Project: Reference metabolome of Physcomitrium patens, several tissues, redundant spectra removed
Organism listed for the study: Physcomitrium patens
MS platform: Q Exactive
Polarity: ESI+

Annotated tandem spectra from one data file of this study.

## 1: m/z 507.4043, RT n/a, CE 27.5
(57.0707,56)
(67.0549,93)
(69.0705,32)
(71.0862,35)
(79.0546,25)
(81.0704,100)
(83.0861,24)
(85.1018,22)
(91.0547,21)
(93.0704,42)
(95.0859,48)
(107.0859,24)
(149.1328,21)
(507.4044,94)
Best ion formula, uncertain: C31H55O5+.
Fragment ions: 57.0707 = C4H9+; 67.0549 = C5H7+; 69.0705 = C5H9+; 71.0862 = C5H11+; 79.0546 = C6H7+; 81.0704 = C6H9+; 83.0861 = C6H11+; 85.1018 = C6H13+; 91.0547 = C7H7+; 93.0704 = C7H9+; 95.0859 = C7H11+; 107.0859 = C8H11+; 149.1328 = C11H17+; 507.4044 = C31H55O5+ precursor

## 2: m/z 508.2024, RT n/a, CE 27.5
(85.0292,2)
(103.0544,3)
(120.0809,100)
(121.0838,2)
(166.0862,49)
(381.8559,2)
Precursor ion composition C21H34NO13+; no structure assigned.
Fragment ions: 166.0862 = C9H12NO2+

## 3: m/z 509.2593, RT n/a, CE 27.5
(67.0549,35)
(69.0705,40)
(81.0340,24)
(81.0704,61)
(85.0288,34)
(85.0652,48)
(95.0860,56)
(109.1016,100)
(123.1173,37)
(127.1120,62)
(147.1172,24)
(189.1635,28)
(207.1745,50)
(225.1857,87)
Best ion formula, uncertain: C23H41O12+.
Fragment ions: 67.0549 = C5H7+; 69.0705 = C5H9+; 81.0340 = C5H5O+; 81.0704 = C6H9+; 85.0288 = C4H5O2+; 85.0652 = C5H9O+; 95.0860 = C7H11+; 109.1016 = C8H13+; 123.1173 = C9H15+; 127.1120 = C8H15O+; 147.1172 = C11H15+; 189.1635 = C14H21+; 207.1745 = C14H23O+; 225.1857 = C14H25O2+

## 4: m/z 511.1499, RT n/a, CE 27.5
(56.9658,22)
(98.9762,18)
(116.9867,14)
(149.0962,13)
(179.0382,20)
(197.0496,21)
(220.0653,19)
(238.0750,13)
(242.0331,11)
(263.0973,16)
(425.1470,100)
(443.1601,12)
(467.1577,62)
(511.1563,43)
Unassigned.

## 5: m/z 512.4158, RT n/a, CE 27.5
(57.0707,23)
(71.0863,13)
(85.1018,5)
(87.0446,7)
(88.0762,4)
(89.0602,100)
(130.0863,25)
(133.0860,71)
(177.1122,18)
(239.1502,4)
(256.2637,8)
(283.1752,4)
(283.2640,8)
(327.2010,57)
Composition C26H58NO8+; not identified further. Class: Organooxygen compounds.
Fragment ions: 57.0707 = C4H9+; 71.0863 = C5H11+; 85.1018 = C6H13+; 87.0446 = C4H7O2+; 89.0602 = C4H9O2+; 133.0860 = C6H13O3+; 177.1122 = C8H17O4+; 239.1502 = C10H23O6+; 256.2637 = C16H34NO+; 327.2010 = C14H31O8+ (C12H27N lost)

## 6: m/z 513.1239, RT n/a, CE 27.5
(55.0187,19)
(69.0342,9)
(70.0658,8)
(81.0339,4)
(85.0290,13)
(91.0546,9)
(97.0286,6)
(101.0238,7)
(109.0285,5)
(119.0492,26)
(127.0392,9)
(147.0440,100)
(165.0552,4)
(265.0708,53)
Best ion formula, uncertain: C22H25O14+.
Fragment ions: 55.0187 = C3H3O+; 69.0342 = C4H5O+; 81.0339 = C5H5O+; 85.0290 = C4H5O2+; 91.0546 = C7H7+; 97.0286 = C5H5O2+; 101.0238 = C4H5O3+; 109.0285 = C6H5O2+; 119.0492 = C8H7O+; 127.0392 = C6H7O3+; 147.0440 = C9H7O2+; 265.0708 = C13H13O6+

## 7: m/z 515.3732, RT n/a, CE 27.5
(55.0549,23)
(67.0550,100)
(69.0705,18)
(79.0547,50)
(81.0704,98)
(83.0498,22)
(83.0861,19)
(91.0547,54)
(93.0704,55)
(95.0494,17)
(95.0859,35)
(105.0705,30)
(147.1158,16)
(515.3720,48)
Composition C32H51O5+; not identified further.
Fragment ions: 55.0549 = C4H7+; 67.0550 = C5H7+; 69.0705 = C5H9+; 79.0547 = C6H7+; 81.0704 = C6H9+; 83.0498 = C5H7O+; 83.0861 = C6H11+; 91.0547 = C7H7+; 93.0704 = C7H9+; 95.0494 = C6H7O+; 95.0859 = C7H11+; 105.0705 = C8H9+; 515.3720 = C32H51O5+ precursor

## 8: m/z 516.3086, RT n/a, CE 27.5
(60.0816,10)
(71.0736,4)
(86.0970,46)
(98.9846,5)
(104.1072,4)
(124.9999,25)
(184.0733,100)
Lipid: LPC 18:4 (C26H46NO7P, [M+H]+).
Fragment ions: 60.0816 = C3H10N+; 86.0970 = C5H12N+; 98.9846 = H4O4P+; 124.9999 = C2H6O4P+; 184.0733 = C5H15NO4P+

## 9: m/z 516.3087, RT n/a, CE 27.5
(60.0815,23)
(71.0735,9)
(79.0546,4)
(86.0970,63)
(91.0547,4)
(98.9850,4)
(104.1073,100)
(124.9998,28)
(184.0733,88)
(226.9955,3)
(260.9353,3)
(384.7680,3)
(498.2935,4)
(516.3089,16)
Level 3: LPC 18:4 | C26H46NO7P | [M+H]+. Double-bond position and branching are not determined.
Fragment ions: 60.0815 = C3H10N+; 86.0970 = C5H12N+; 91.0547 = C7H7+; 104.1073 = C5H14NO+; 124.9998 = C2H6O4P+; 184.0733 = C5H15NO4P+; 516.3089 = C26H47NO7P+ precursor

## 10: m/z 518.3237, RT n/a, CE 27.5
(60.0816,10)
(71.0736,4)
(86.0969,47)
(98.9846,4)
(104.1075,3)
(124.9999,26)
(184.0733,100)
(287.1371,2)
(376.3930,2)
[M+H]+ of LPC 18:3, C26H48NO7P (rule-based lipid annotation).
Fragment ions: 60.0816 = C3H10N+; 86.0969 = C5H12N+; 98.9846 = H4O4P+; 124.9999 = C2H6O4P+; 184.0733 = C5H15NO4P+

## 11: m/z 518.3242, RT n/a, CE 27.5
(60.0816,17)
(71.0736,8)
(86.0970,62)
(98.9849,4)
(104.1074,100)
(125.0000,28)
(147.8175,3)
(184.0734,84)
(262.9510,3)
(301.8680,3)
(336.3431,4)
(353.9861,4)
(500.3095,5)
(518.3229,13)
[M+H]+ of LPC 18:3, C26H48NO7P (rule-based lipid annotation).
Fragment ions: 60.0816 = C3H10N+; 86.0970 = C5H12N+; 104.1074 = C5H14NO+; 125.0000 = C2H6O4P+; 184.0734 = C5H15NO4P+; 518.3229 = C26H49NO7P+ precursor

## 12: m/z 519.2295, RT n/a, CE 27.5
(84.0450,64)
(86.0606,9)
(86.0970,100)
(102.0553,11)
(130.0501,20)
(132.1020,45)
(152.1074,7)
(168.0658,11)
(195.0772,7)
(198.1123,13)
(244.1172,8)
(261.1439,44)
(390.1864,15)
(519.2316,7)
Likely formula C21H34N4O11 ([M+H]+, ion C21H35N4O11+). Class: Carboxylic acids and derivatives.
Fragment ions: 84.0450 = C4H6NO+; 86.0606 = C4H8NO+; 86.0970 = C5H12N+; 102.0553 = C4H8NO2+; 130.0501 = C5H8NO3+; 132.1020 = C6H14NO2+; 152.1074 = C9H14NO+; 168.0658 = C8H10NO3+; 195.0772 = C9H11N2O3+; 198.1123 = C10H16NO3+; 519.2316 = C21H35N4O11+ precursor
Possible structures for C21H34N4O11 [M+H]+ (probability): CC(C)CC(NC(=O)CCC(NC(=O)CCC(NC(=O)CCC(N)C(=O)O)C(=O)O)C(=O)O)C(=O)O (in silico) (0.16); none of these (0.84)

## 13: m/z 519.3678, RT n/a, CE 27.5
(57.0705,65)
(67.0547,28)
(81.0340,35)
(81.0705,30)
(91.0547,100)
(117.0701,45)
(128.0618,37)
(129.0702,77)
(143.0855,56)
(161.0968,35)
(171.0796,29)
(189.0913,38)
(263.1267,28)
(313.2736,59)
Composition C31H51O6+; not identified further.
Fragment ions: 57.0705 = C4H9+; 67.0547 = C5H7+; 81.0340 = C5H5O+; 81.0705 = C6H9+; 91.0547 = C7H7+; 117.0701 = C9H9+; 128.0618 = C10H8+•; 129.0702 = C10H9+; 143.0855 = C11H11+; 161.0968 = C11H13O+; 189.0913 = C12H13O2+; 313.2736 = C19H37O3+

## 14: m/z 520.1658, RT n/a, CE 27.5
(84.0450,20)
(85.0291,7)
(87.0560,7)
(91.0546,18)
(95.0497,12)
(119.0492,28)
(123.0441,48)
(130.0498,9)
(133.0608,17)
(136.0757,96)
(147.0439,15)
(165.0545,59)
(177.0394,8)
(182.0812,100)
Likely formula C21H29NO14 ([M+H]+, ion C21H30NO14+).
Fragment ions: 84.0450 = C4H6NO+; 85.0291 = C4H5O2+; 91.0546 = C7H7+; 95.0497 = C6H7O+; 119.0492 = C8H7O+; 123.0441 = C7H7O2+; 130.0498 = C5H8NO3+; 136.0757 = C8H10NO+; 147.0439 = C9H7O2+; 165.0545 = C9H9O3+; 177.0394 = C6H9O6+; 182.0812 = C9H12NO3+

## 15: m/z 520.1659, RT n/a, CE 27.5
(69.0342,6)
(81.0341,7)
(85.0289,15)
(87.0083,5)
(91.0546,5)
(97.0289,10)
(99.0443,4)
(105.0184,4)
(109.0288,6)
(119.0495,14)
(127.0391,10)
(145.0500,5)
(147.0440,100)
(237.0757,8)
Likely formula C21H26O14 ([M+NH4]+, ion C21H30NO14+).
Fragment ions: 69.0342 = C4H5O+; 81.0341 = C5H5O+; 85.0289 = C4H5O2+; 87.0083 = C3H3O3+; 91.0546 = C7H7+; 97.0289 = C5H5O2+; 109.0288 = C6H5O2+; 119.0495 = C8H7O+; 127.0391 = C6H7O3+; 145.0500 = C6H9O4+; 147.0440 = C9H7O2+; 237.0757 = C12H13O5+

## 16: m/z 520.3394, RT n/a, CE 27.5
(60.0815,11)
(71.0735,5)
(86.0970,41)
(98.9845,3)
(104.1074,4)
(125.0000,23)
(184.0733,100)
Lipid: LPC 18:2 (C26H50NO7P, [M+H]+).
Fragment ions: 60.0815 = C3H10N+; 86.0970 = C5H12N+; 125.0000 = C2H6O4P+; 184.0733 = C5H15NO4P+

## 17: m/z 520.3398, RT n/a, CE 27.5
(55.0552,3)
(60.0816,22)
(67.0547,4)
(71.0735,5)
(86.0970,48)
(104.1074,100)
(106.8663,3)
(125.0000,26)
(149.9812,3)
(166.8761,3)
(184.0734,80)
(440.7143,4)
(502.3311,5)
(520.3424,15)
Fragments are those of a lysophosphatidylcholine. Mass fits LPC 18:2, C26H50NO7P, as [M+H]+.
Fragment ions: 60.0816 = C3H10N+; 67.0547 = C5H7+; 86.0970 = C5H12N+; 104.1074 = C5H14NO+; 125.0000 = C2H6O4P+; 184.0734 = C5H15NO4P+; 502.3311 = C26H49NO6P+ (H2O lost); 520.3424 = C26H51NO7P+ precursor

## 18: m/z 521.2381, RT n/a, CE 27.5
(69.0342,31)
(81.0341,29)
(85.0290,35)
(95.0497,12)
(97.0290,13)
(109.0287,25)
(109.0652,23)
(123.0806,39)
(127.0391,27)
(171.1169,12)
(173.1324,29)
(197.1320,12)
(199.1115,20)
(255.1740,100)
Composition C27H37O10+; not identified further.
Fragment ions: 69.0342 = C4H5O+; 81.0341 = C5H5O+; 85.0290 = C4H5O2+; 95.0497 = C6H7O+; 97.0290 = C5H5O2+; 109.0287 = C6H5O2+; 109.0652 = C7H9O+; 123.0806 = C8H11O+; 127.0391 = C6H7O3+; 171.1169 = C13H15+; 173.1324 = C13H17+; 197.1320 = C15H17+; 199.1115 = C14H15O+; 255.1740 = C18H23O+

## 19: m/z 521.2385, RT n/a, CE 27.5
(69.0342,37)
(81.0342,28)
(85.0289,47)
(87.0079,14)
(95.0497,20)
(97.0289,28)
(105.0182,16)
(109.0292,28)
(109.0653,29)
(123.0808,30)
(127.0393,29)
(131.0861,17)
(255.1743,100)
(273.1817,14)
Composition C27H37O10+; not identified further.
Fragment ions: 69.0342 = C4H5O+; 81.0342 = C5H5O+; 85.0289 = C4H5O2+; 87.0079 = C3H3O3+; 95.0497 = C6H7O+; 97.0289 = C5H5O2+; 105.0182 = C3H5O4+; 109.0292 = C6H5O2+; 109.0653 = C7H9O+; 123.0808 = C8H11O+; 127.0393 = C6H7O3+; 131.0861 = C10H11+; 255.1743 = C18H23O+

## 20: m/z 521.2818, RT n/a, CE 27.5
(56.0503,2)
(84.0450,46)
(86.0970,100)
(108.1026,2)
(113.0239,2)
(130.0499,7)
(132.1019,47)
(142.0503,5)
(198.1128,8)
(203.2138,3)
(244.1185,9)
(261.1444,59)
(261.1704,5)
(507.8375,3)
Composition C22H41N4O10+; not identified further. Class: Carboxylic acids and derivatives.
Fragment ions: 84.0450 = C4H6NO+; 86.0970 = C5H12N+; 130.0499 = C5H8NO3+; 132.1019 = C6H14NO2+; 142.0503 = C6H8NO3+; 198.1128 = C10H16NO3+; 244.1185 = C11H18NO5+; 261.1444 = C11H21N2O5+; 261.1704 = C13H25O5+

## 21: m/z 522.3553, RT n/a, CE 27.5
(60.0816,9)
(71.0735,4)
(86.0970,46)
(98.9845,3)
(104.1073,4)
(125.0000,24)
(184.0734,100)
Level 3: LPC 18:1 | C26H52NO7P | [M+H]+.
Fragment ions: 60.0816 = C3H10N+; 86.0970 = C5H12N+; 104.1073 = C5H14NO+; 125.0000 = C2H6O4P+; 184.0734 = C5H15NO4P+

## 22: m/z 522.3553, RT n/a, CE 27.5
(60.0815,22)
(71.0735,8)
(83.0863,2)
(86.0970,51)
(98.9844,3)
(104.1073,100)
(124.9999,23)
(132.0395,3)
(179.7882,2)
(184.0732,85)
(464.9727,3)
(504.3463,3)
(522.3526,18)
lysophosphatidylcholine; LPC 18:1; C26H52NO7P; [M+H]+.
Fragment ions: 60.0815 = C3H10N+; 86.0970 = C5H12N+; 104.1073 = C5H14NO+; 124.9999 = C2H6O4P+; 184.0732 = C5H15NO4P+; 522.3526 = C26H53NO7P+ precursor

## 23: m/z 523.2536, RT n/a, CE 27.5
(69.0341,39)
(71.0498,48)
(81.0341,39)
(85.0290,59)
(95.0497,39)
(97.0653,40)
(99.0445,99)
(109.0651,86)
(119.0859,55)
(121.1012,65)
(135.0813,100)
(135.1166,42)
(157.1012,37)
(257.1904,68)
Composition C27H39O10+; not identified further.
Fragment ions: 69.0341 = C4H5O+; 71.0498 = C4H7O+; 81.0341 = C5H5O+; 85.0290 = C4H5O2+; 95.0497 = C6H7O+; 97.0653 = C6H9O+; 99.0445 = C5H7O2+; 109.0651 = C7H9O+; 119.0859 = C9H11+; 121.1012 = C9H13+; 135.0813 = C9H11O+; 135.1166 = C10H15+; 157.1012 = C12H13+; 257.1904 = C18H25O+

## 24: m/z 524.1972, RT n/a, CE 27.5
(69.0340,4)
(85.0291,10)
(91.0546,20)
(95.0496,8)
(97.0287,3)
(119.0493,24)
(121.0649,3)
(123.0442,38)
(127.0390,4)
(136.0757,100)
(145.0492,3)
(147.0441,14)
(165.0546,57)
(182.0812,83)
Level 4: C21H34NO14+.
Fragment ions: 69.0340 = C4H5O+; 85.0291 = C4H5O2+; 91.0546 = C7H7+; 95.0496 = C6H7O+; 119.0493 = C8H7O+; 123.0442 = C7H7O2+; 147.0441 = C9H7O2+; 165.0546 = C9H9O3+; 182.0812 = C9H12NO3+

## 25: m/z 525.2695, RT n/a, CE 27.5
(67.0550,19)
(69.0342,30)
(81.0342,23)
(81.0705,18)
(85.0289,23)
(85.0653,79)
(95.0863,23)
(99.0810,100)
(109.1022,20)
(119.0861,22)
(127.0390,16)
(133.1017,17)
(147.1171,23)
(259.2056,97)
Composition C27H41O10+; not identified further.
Fragment ions: 67.0550 = C5H7+; 69.0342 = C4H5O+; 81.0342 = C5H5O+; 81.0705 = C6H9+; 85.0289 = C4H5O2+; 85.0653 = C5H9O+; 95.0863 = C7H11+; 99.0810 = C6H11O+; 109.1022 = C8H13+; 119.0861 = C9H11+; 127.0390 = C6H7O3+; 133.1017 = C10H13+; 147.1171 = C11H15+; 259.2056 = C18H27O+

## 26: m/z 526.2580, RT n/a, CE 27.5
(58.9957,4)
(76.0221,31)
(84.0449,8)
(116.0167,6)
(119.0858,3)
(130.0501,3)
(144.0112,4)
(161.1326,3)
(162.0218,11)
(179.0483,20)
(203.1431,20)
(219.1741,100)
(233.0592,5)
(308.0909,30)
Likely formula C25H39N3O7S ([M+H]+, ion C25H40N3O7S+). Class: Carboxylic acids and derivatives.
Fragment ions: 76.0221 = C2H6NS+; 84.0449 = C4H6NO+; 116.0167 = C4H6NOS+; 162.0218 = C5H8NO3S+; 179.0483 = C5H11N2O3S+; 203.1431 = C14H19O+; 219.1741 = C15H23O+; 308.0909 = C10H18N3O6S+
Possible structures for C25H39N3O7S [M+H]+ (probability): CC(C)(C)c1cc(CSCC(NC(=O)CCC(N)C(=O)O)C(=O)NCC(=O)O)cc(C(C)(C)C)c1O (0.30); none of these (0.70)

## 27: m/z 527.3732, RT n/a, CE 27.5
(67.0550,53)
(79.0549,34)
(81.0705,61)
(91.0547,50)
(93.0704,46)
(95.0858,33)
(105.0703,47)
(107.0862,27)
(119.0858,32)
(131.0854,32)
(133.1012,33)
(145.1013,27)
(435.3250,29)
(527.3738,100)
Composition C33H51O5+; not identified further.
Fragment ions: 67.0550 = C5H7+; 79.0549 = C6H7+; 81.0705 = C6H9+; 91.0547 = C7H7+; 93.0704 = C7H9+; 95.0858 = C7H11+; 105.0703 = C8H9+; 107.0862 = C8H11+; 119.0858 = C9H11+; 131.0854 = C10H11+; 133.1012 = C10H13+; 145.1013 = C11H13+; 527.3738 = C33H51O5+ precursor

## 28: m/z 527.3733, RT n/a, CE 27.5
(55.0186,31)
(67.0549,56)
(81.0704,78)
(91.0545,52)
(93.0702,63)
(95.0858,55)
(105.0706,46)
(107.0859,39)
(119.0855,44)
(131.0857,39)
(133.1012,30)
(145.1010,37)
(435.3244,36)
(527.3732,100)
Composition C33H51O5+; not identified further.
Fragment ions: 55.0186 = C3H3O+; 67.0549 = C5H7+; 81.0704 = C6H9+; 91.0545 = C7H7+; 93.0702 = C7H9+; 95.0858 = C7H11+; 105.0706 = C8H9+; 107.0859 = C8H11+; 119.0855 = C9H11+; 131.0857 = C10H11+; 133.1012 = C10H13+; 145.1010 = C11H13+; 527.3732 = C33H51O5+ precursor

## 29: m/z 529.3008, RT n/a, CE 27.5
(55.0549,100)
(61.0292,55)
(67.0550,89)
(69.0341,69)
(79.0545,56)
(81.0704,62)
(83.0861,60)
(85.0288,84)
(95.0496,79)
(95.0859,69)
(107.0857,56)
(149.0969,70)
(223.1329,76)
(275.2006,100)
Composition C27H45O10+; not identified further.
Fragment ions: 55.0549 = C4H7+; 61.0292 = C2H5O2+; 67.0550 = C5H7+; 69.0341 = C4H5O+; 79.0545 = C6H7+; 81.0704 = C6H9+; 83.0861 = C6H11+; 85.0288 = C4H5O2+; 95.0496 = C6H7O+; 95.0859 = C7H11+; 107.0857 = C8H11+; 149.0969 = C10H13O+; 223.1329 = C13H19O3+; 275.2006 = C18H27O2+

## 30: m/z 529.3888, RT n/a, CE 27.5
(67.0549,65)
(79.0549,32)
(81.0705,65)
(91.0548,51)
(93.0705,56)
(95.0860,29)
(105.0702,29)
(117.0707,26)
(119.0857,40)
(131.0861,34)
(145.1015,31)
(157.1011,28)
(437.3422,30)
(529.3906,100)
Composition C33H53O5+; not identified further.
Fragment ions: 67.0549 = C5H7+; 79.0549 = C6H7+; 81.0705 = C6H9+; 91.0548 = C7H7+; 93.0705 = C7H9+; 95.0860 = C7H11+; 105.0702 = C8H9+; 117.0707 = C9H9+; 119.0857 = C9H11+; 131.0861 = C10H11+; 145.1015 = C11H13+; 157.1011 = C12H13+; 437.3422 = C30H45O2+ (C3H8O3 lost); 529.3906 = C33H53O5+ precursor
